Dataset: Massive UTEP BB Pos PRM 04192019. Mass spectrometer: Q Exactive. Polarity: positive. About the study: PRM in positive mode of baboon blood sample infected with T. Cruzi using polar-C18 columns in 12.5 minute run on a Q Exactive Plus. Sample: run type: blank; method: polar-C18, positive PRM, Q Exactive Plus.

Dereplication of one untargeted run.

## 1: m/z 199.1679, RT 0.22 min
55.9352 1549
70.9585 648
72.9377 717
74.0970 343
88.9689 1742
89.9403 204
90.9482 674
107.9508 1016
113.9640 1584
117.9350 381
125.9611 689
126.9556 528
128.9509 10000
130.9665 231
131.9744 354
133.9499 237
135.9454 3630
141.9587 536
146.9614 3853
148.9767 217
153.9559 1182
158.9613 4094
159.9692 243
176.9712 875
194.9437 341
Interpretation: Unknown.

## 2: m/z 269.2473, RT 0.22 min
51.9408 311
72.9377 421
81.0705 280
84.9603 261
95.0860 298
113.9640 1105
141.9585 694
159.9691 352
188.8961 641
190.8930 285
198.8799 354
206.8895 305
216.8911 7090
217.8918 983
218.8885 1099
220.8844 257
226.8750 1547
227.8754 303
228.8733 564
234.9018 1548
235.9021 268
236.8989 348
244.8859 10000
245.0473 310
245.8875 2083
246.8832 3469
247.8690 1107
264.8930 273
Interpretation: Not annotated.

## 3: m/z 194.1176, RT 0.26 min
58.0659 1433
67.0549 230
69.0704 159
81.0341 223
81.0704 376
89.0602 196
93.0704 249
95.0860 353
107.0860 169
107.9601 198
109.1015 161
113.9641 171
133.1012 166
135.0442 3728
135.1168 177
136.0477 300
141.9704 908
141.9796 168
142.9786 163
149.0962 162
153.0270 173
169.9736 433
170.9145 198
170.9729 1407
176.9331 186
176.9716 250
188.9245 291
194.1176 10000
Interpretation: The ion is C11H16NO2+. Confidence 0.96.
Assigned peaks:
58.0659 C3H8N+
67.0549 C5H7+
69.0704 C5H9+
81.0341 C5H5O+
81.0704 C6H9+
93.0704 C7H9+
95.0860 C7H11+ loss of C4H5NO2
107.0860 C8H11+ loss of C3H5NO2
109.1015 C8H13+ loss of C3H3NO2
133.1012 C10H13+ loss of CH3NO2
135.0442 C8H7O2+ loss of C3H9N
135.1168 C10H15+ loss of CHNO2
149.0962 C10H13O+ loss of CH3NO
194.1176 C11H16NO2+ precursor

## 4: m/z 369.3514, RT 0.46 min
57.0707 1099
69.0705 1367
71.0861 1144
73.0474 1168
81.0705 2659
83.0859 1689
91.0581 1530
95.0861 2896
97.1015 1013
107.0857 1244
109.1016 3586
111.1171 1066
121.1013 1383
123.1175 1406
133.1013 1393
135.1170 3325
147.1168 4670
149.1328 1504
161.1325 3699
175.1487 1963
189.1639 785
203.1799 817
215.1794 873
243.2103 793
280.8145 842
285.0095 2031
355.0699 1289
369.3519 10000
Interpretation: The ion is C27H45+. Class: Steroids and steroid derivatives. Confidence 1.00.
Assigned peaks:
57.0707 C4H9+
69.0705 C5H9+
71.0861 C5H11+
81.0705 C6H9+
83.0859 C6H11+
95.0861 C7H11+
97.1015 C7H13+
107.0857 C8H11+
109.1016 C8H13+
111.1171 C8H15+
121.1013 C9H13+
123.1175 C9H15+
133.1013 C10H13+
135.1170 C10H15+
147.1168 C11H15+
149.1328 C11H17+
161.1325 C12H17+
175.1487 C13H19+
189.1639 C14H21+
203.1799 C15H23+
215.1794 C16H23+
243.2103 C18H27+
369.3519 C27H45+ precursor
Structure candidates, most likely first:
Cholestan-3-One, CC(C)CCCC(C)C1CCC2C3CCC4CC(=O)CCC4(C)C3CCC12C as [M+H-H2O]+: 18%
5-beta-cholestan-3-beta,6-beta-diol, CC(C)CCCC(C)C1CCC2C3CC(O)C4CC(O)CCC4(C)C3CCC12C as [M+H-2H2O]+: 7%
5beta-cholestane-3alpha,7alpha-diol, CC(C)CCCC(C)C1CCC2C3C(O)CC4CC(O)CCC4(C)C3CCC12C as [M+H-2H2O]+: 6%
5alpha-Hydroxycholesterol, CC(C)CCCC(C)C1CCC2C3CCC4(O)CC(O)CCC4(C)C3CCC12C as [M+H-2H2O]+: 6%
CC(C)CCCC(C)C1CCC2C3CCC4CC(O)CC(O)C4(C)C3CCC12C as [M+H-2H2O]+: 5%
none of these: 58%

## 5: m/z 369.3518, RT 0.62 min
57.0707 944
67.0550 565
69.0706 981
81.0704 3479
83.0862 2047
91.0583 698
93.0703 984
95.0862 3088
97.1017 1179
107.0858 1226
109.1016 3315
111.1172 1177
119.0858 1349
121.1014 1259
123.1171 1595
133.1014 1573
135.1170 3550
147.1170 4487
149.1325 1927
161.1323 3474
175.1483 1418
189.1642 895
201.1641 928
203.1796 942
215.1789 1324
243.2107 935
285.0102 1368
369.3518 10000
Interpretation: The ion is C27H45+. Class: Steroids and steroid derivatives. Confidence 1.00.
Assigned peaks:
57.0707 C4H9+
67.0550 C5H7+
69.0706 C5H9+
81.0704 C6H9+
83.0862 C6H11+
93.0703 C7H9+
95.0862 C7H11+
97.1017 C7H13+
107.0858 C8H11+
109.1016 C8H13+
111.1172 C8H15+
119.0858 C9H11+
121.1014 C9H13+
123.1171 C9H15+
133.1014 C10H13+
135.1170 C10H15+
147.1170 C11H15+
149.1325 C11H17+
161.1323 C12H17+
175.1483 C13H19+
189.1642 C14H21+
201.1641 C15H21+
203.1796 C15H23+
243.2107 C18H27+
369.3518 C27H45+ precursor

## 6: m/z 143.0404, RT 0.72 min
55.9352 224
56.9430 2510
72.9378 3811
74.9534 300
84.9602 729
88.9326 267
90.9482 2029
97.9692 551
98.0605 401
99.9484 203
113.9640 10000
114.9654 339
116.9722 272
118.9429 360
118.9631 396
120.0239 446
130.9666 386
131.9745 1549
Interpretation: No annotation.

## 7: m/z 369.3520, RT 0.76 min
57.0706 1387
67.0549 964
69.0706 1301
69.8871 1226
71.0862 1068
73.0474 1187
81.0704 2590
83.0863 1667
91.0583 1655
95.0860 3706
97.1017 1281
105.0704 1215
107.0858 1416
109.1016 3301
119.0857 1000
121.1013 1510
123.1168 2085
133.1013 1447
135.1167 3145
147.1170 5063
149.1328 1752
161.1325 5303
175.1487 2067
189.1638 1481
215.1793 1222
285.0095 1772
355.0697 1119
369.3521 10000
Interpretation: The ion is C27H45+. Class: Steroids and steroid derivatives. Confidence 1.00.
Assigned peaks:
57.0706 C4H9+
67.0549 C5H7+
69.0706 C5H9+
71.0862 C5H11+
81.0704 C6H9+
83.0863 C6H11+
95.0860 C7H11+
97.1017 C7H13+
105.0704 C8H9+
107.0858 C8H11+
109.1016 C8H13+
119.0857 C9H11+
121.1013 C9H13+
123.1168 C9H15+
133.1013 C10H13+
135.1167 C10H15+
147.1170 C11H15+
149.1328 C11H17+
161.1325 C12H17+
175.1487 C13H19+
189.1638 C14H21+
215.1793 C16H23+
369.3521 C27H45+ precursor
Structure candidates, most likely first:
Cholestan-3-One, CC(C)CCCC(C)C1CCC2C3CCC4CC(=O)CCC4(C)C3CCC12C as [M+H-H2O]+: 18%
5-beta-cholestan-3-beta,6-beta-diol, CC(C)CCCC(C)C1CCC2C3CC(O)C4CC(O)CCC4(C)C3CCC12C as [M+H-2H2O]+: 7%
5beta-cholestane-3alpha,7alpha-diol, CC(C)CCCC(C)C1CCC2C3C(O)CC4CC(O)CCC4(C)C3CCC12C as [M+H-2H2O]+: 6%
5alpha-Hydroxycholesterol, CC(C)CCCC(C)C1CCC2C3CCC4(O)CC(O)CCC4(C)C3CCC12C as [M+H-2H2O]+: 6%
CC(C)CCCC(C)C1CCC2C3CCC4CC(O)CC(O)C4(C)C3CCC12C as [M+H-2H2O]+: 5%
none of these: 58%

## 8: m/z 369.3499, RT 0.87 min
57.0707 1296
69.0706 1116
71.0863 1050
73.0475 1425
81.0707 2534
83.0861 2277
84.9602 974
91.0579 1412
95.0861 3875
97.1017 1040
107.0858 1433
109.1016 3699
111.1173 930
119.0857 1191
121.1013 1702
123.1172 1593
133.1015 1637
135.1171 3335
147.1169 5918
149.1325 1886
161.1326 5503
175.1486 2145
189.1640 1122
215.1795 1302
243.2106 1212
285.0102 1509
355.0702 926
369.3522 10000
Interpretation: The ion is C27H45+. Confidence 1.00.
Assigned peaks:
57.0707 C4H9+
69.0706 C5H9+
71.0863 C5H11+
81.0707 C6H9+
83.0861 C6H11+
95.0861 C7H11+
97.1017 C7H13+
107.0858 C8H11+
109.1016 C8H13+
111.1173 C8H15+
119.0857 C9H11+
121.1013 C9H13+
123.1172 C9H15+
133.1015 C10H13+
135.1171 C10H15+
147.1169 C11H15+
149.1325 C11H17+
161.1326 C12H17+
175.1486 C13H19+
189.1640 C14H21+
215.1795 C16H23+
243.2106 C18H27+
369.3522 C27H45+ precursor

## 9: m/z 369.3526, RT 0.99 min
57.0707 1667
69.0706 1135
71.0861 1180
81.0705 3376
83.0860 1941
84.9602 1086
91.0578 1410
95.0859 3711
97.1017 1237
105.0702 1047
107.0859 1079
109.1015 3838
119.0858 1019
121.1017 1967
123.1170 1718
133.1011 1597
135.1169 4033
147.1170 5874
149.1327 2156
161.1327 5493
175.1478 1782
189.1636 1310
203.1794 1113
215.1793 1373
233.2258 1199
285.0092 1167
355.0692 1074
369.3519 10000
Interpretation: The ion is C27H45+. Confidence 1.00.
Assigned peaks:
57.0707 C4H9+
69.0706 C5H9+
71.0861 C5H11+
81.0705 C6H9+
83.0860 C6H11+
95.0859 C7H11+
97.1017 C7H13+
105.0702 C8H9+
107.0859 C8H11+
109.1015 C8H13+
119.0858 C9H11+
121.1017 C9H13+
123.1170 C9H15+
133.1011 C10H13+
135.1169 C10H15+
147.1170 C11H15+
149.1327 C11H17+
161.1327 C12H17+
175.1478 C13H19+
189.1636 C14H21+
203.1794 C15H23+
215.1793 C16H23+
369.3519 C27H45+ precursor

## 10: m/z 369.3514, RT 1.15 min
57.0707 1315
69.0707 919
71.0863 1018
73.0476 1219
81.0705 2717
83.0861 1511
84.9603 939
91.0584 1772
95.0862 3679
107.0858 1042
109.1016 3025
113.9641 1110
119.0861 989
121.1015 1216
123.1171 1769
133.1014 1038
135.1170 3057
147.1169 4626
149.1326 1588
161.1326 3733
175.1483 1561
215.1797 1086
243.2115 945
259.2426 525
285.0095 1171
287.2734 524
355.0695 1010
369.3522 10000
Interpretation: The ion is C27H45+. Class: Steroids and steroid derivatives. Confidence 1.00.
Assigned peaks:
57.0707 C4H9+
69.0707 C5H9+
71.0863 C5H11+
81.0705 C6H9+
83.0861 C6H11+
95.0862 C7H11+
107.0858 C8H11+
109.1016 C8H13+
119.0861 C9H11+
121.1015 C9H13+
123.1171 C9H15+
133.1014 C10H13+
135.1170 C10H15+
147.1169 C11H15+
149.1326 C11H17+
161.1326 C12H17+
175.1483 C13H19+
215.1797 C16H23+
243.2115 C18H27+
259.2426 C19H31+
287.2734 C21H35+ loss of C6H10
369.3522 C27H45+ precursor
Structure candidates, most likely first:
Cholestan-3-One, CC(C)CCCC(C)C1CCC2C3CCC4CC(=O)CCC4(C)C3CCC12C as [M+H-H2O]+: 18%
5-beta-cholestan-3-beta,6-beta-diol, CC(C)CCCC(C)C1CCC2C3CC(O)C4CC(O)CCC4(C)C3CCC12C as [M+H-2H2O]+: 7%
5beta-cholestane-3alpha,7alpha-diol, CC(C)CCCC(C)C1CCC2C3C(O)CC4CC(O)CCC4(C)C3CCC12C as [M+H-2H2O]+: 6%
5alpha-Hydroxycholesterol, CC(C)CCCC(C)C1CCC2C3CCC4(O)CC(O)CCC4(C)C3CCC12C as [M+H-2H2O]+: 6%
CC(C)CCCC(C)C1CCC2C3CCC4CC(O)CC(O)C4(C)C3CCC12C as [M+H-2H2O]+: 5%
none of these: 58%

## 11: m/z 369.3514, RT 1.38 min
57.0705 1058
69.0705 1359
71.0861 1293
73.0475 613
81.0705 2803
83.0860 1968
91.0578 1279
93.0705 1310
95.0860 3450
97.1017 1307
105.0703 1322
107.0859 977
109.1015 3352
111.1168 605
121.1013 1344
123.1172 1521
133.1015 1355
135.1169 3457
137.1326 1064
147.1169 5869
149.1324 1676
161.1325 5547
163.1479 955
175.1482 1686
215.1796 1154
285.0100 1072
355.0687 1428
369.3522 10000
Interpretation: The ion is C27H45+. Class: Steroids and steroid derivatives. Confidence 1.00.
Assigned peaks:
57.0705 C4H9+
69.0705 C5H9+
71.0861 C5H11+
81.0705 C6H9+
83.0860 C6H11+
93.0705 C7H9+
95.0860 C7H11+
97.1017 C7H13+
105.0703 C8H9+
107.0859 C8H11+
109.1015 C8H13+
111.1168 C8H15+
121.1013 C9H13+
123.1172 C9H15+
133.1015 C10H13+
135.1169 C10H15+
137.1326 C10H17+
147.1169 C11H15+
149.1324 C11H17+
161.1325 C12H17+
163.1479 C12H19+
175.1482 C13H19+
215.1796 C16H23+
369.3522 C27H45+ precursor

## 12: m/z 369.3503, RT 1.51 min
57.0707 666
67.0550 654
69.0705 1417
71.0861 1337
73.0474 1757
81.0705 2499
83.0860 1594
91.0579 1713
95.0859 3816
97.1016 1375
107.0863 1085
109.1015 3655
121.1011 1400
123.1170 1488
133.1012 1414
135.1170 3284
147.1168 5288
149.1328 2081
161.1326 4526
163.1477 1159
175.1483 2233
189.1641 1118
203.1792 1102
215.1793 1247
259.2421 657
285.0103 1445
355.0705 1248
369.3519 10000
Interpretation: The ion is C27H45+. Confidence 1.00.
Assigned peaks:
57.0707 C4H9+
67.0550 C5H7+
69.0705 C5H9+
71.0861 C5H11+
81.0705 C6H9+
83.0860 C6H11+
95.0859 C7H11+
97.1016 C7H13+
107.0863 C8H11+
109.1015 C8H13+
121.1011 C9H13+
123.1170 C9H15+
133.1012 C10H13+
135.1170 C10H15+
147.1168 C11H15+
149.1328 C11H17+
161.1326 C12H17+
163.1477 C12H19+
175.1483 C13H19+
189.1641 C14H21+
203.1792 C15H23+
215.1793 C16H23+
259.2421 C19H31+
369.3519 C27H45+ precursor
Structure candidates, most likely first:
Cholestan-3-One, CC(C)CCCC(C)C1CCC2C3CCC4CC(=O)CCC4(C)C3CCC12C as [M+H-H2O]+: 18%
5-beta-cholestan-3-beta,6-beta-diol, CC(C)CCCC(C)C1CCC2C3CC(O)C4CC(O)CCC4(C)C3CCC12C as [M+H-2H2O]+: 7%
5beta-cholestane-3alpha,7alpha-diol, CC(C)CCCC(C)C1CCC2C3C(O)CC4CC(O)CCC4(C)C3CCC12C as [M+H-2H2O]+: 6%
5alpha-Hydroxycholesterol, CC(C)CCCC(C)C1CCC2C3CCC4(O)CC(O)CCC4(C)C3CCC12C as [M+H-2H2O]+: 6%
CC(C)CCCC(C)C1CCC2C3CCC4CC(O)CC(O)C4(C)C3CCC12C as [M+H-2H2O]+: 5%
none of these: 58%
